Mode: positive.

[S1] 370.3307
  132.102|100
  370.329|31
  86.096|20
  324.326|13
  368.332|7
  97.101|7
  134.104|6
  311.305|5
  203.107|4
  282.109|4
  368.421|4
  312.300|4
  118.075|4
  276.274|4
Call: Ion C22H44NO3+, likely [M+H]+ of C22H43NO3; structure open. Class: Carboxylic acids and derivatives. Estimated probability 0.94. RT 456 s.
Peaks:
  370.329 C22H44NO3+ (precursor)
  324.326 C21H42NO+ loss of CH2O2
  132.102 C6H14NO2+
  97.101 C7H13+
  86.096 C5H12N+
Chance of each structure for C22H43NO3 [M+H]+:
  Leu-C16:0, CCCCCCCCCCCCCCCC(=O)NC(CC(C)C)C(=O)O 0.38
  N-Palmitoyl isoleucine, CCCCCCCCCCCCCCCC(=O)NC(C(=O)O)C(C)CC 0.15
  not listed 0.47

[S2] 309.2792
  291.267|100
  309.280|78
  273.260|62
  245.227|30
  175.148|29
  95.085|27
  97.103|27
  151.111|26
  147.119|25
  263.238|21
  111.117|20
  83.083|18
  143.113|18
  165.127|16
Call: Ion formula C20H37O2+; adduct and structure open. Estimated probability 1.00. RT 477 s.
Peaks:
  309.280 C20H37O2+ (precursor)
  291.267 C20H35O+ loss of H2O
  273.260 C20H33+ loss of 2 H2O
  263.238 C18H31O+ loss of C2H6O
  245.227 C18H29+ loss of C2H8O2
  165.127 C11H17O+
  151.111 C10H15O+
  111.117 C8H15+
  95.085 C7H11+

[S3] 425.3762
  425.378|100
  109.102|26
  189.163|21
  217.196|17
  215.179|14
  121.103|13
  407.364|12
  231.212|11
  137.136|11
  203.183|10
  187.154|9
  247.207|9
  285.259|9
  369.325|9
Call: Ion formula C30H49O+; adduct and structure open. Estimated probability 0.99. RT 502 s.
Peaks:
  425.378 C30H49O+ (precursor)
  407.364 C30H47+ loss of H2O
  285.259 C21H33+
  247.207 C17H27O+
  231.212 C17H27+
  217.196 C16H25+
  215.179 C16H23+
  189.163 C14H21+
  109.102 C8H13+

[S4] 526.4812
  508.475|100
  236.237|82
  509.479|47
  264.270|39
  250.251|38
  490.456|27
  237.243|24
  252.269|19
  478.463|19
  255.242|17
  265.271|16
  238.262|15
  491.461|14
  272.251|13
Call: Ion formula C32H64NO4+; adduct and structure open. Estimated probability 1.00. RT 542 s.
Peaks:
  508.475 C32H62NO3+ loss of H2O
  478.463 C31H60NO2+ loss of CH4O2
  264.270 C18H34N+
  252.269 C17H34N+
  250.251 C17H32N+
  236.237 C16H30N+

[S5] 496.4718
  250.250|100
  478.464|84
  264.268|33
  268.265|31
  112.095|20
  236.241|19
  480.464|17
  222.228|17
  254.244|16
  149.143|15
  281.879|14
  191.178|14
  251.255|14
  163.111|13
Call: Lipid: Cer 18:1;O2/13:0 (C31H61NO3, [M+H]+). RT 547 s.
Peaks:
  478.464 C31H60NO2+ loss of H2O
  268.265 C17H34NO+
  264.268 C18H34N+
  191.178 C14H23+
  163.111 C11H15O+

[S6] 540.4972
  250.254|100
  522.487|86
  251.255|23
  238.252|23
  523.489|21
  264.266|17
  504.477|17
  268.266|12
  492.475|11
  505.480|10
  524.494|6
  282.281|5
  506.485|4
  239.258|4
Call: Ion formula C33H66NO4+; adduct and structure open. Estimated probability 1.00. RT 558 s.
Peaks:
  522.487 C33H64NO3+ loss of H2O
  504.477 C33H62NO2+ loss of 2 H2O
  492.475 C32H62NO2+ loss of CH4O2
  282.281 C18H36NO+
  264.266 C18H34N+
  250.254 C17H32N+
  238.252 C16H32N+

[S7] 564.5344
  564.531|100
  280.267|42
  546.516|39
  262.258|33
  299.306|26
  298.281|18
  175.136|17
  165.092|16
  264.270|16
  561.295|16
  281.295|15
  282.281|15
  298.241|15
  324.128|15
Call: ceramide; Cer 18:1;O2/18:1; C36H69NO3; [M+H]+. Double-bond positions are not determined. RT 569 s.
Peaks:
  564.531 C36H70NO3+ (precursor)
  282.281 C18H36NO+
  264.270 C18H34N+

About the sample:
Sample origin: Homo sapiens
Instrument: maXis
Preparation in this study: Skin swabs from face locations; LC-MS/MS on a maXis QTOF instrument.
Run details: material: facial skin swab; treatment: Colgate facial cleanser; time: day 14, 0 hours after use
Title: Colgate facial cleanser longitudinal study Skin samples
